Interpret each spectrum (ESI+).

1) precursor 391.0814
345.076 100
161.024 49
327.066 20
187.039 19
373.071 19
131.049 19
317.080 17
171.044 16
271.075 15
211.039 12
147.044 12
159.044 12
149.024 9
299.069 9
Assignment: C22H15O7+; most likely C22H14O7 as [M+H]+. No structure assigned. (p = 0.94). Energy setting: 27.5.
Assigned peaks: 131.049: C9H7O+; 147.044: C9H7O2+; 149.024: C8H5O3+; 159.044: C10H7O2+; 161.024: C9H5O3+; 171.044: C11H7O2+; 187.039: C11H7O3+; 211.039: C13H7O3+; 271.075: C19H11O2+; 317.080: C20H13O4+ loss of C2H2O3; 327.066: C21H11O4+ loss of CH2O2 + H2O; 345.076: C21H13O5+ loss of CH2O2; 373.071: C22H13O6+ loss of H2O

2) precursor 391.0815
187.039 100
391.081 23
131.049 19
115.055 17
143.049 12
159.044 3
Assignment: Best ion formula, uncertain: C22H15O7+. (p = 0.70). Energy setting: 27.5.
Assigned peaks: 115.055: C9H7+; 131.049: C9H7O+; 143.049: C10H7O+; 187.039: C11H7O3+; 391.081: C22H15O7+ precursor

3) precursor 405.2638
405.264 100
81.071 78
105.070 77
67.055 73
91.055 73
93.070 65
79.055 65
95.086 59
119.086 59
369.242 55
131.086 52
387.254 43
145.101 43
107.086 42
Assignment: Composition C24H37O5+; not identified further. (p = 0.99). Energy setting: 27.5.
Assigned peaks: 67.055: C5H7+; 79.055: C6H7+; 81.071: C6H9+; 91.055: C7H7+; 93.070: C7H9+; 95.086: C7H11+; 105.070: C8H9+; 107.086: C8H11+; 119.086: C9H11+; 131.086: C10H11+; 145.101: C11H13+; 369.242: C24H33O3+ loss of 2 H2O; 387.254: C24H35O4+ loss of H2O; 405.264: C24H37O5+ precursor

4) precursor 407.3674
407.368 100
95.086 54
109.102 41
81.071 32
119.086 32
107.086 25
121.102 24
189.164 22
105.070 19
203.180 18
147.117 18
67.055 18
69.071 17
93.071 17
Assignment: Composition C30H47+; not identified further. (p = 0.97). Energy setting: 27.5.
Assigned peaks: 67.055: C5H7+; 69.071: C5H9+; 81.071: C6H9+; 93.071: C7H9+; 95.086: C7H11+; 105.070: C8H9+; 107.086: C8H11+; 109.102: C8H13+; 119.086: C9H11+; 121.102: C9H13+; 147.117: C11H15+; 189.164: C14H21+; 203.180: C15H23+; 407.368: C30H47+ precursor

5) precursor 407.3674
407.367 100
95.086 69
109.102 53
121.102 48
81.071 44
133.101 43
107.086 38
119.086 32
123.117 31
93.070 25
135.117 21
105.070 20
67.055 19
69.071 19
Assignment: Composition C30H47+; not identified further. (p = 0.97). Energy setting: 27.5.
Assigned peaks: 67.055: C5H7+; 69.071: C5H9+; 81.071: C6H9+; 93.070: C7H9+; 95.086: C7H11+; 105.070: C8H9+; 107.086: C8H11+; 109.102: C8H13+; 119.086: C9H11+; 121.102: C9H13+; 123.117: C9H15+; 133.101: C10H13+; 135.117: C10H15+; 407.367: C30H47+ precursor

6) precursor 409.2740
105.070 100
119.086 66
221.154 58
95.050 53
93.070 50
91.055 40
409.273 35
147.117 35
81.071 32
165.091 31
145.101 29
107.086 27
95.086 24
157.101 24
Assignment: Composition C27H37O3+; not identified further. (p = 0.99). Energy setting: 27.5.
Assigned peaks: 81.071: C6H9+; 91.055: C7H7+; 93.070: C7H9+; 95.050: C6H7O+; 95.086: C7H11+; 105.070: C8H9+; 107.086: C8H11+; 119.086: C9H11+; 145.101: C11H13+; 147.117: C11H15+; 157.101: C12H13+; 165.091: C10H13O2+; 221.154: C14H21O2+; 409.273: C27H37O3+ precursor

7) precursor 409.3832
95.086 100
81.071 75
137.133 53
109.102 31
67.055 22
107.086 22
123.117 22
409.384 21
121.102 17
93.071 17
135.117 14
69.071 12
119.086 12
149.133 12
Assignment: Composition C30H49+; not identified further. (p = 1.00). Energy setting: 27.5.
Assigned peaks: 67.055: C5H7+; 69.071: C5H9+; 81.071: C6H9+; 93.071: C7H9+; 95.086: C7H11+; 107.086: C8H11+; 109.102: C8H13+; 119.086: C9H11+; 121.102: C9H13+; 123.117: C9H15+; 135.117: C10H15+; 137.133: C10H17+; 149.133: C11H17+; 409.384: C30H49+ precursor

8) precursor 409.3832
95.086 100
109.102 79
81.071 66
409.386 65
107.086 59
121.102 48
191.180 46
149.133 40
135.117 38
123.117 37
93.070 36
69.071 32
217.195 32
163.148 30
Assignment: Composition C30H49+; not identified further. (p = 1.00). Energy setting: 27.5.
Assigned peaks: 69.071: C5H9+; 81.071: C6H9+; 93.070: C7H9+; 95.086: C7H11+; 107.086: C8H11+; 109.102: C8H13+; 121.102: C9H13+; 123.117: C9H15+; 135.117: C10H15+; 149.133: C11H17+; 163.148: C12H19+; 191.180: C14H23+; 217.195: C16H25+; 409.386: C30H49+ precursor

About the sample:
Species named by the depositors: Ficus carica
Mass spectrometer: Q Exactive
Study: Reference metabolome of Ficus carica, several tissues, redundant spectra removed
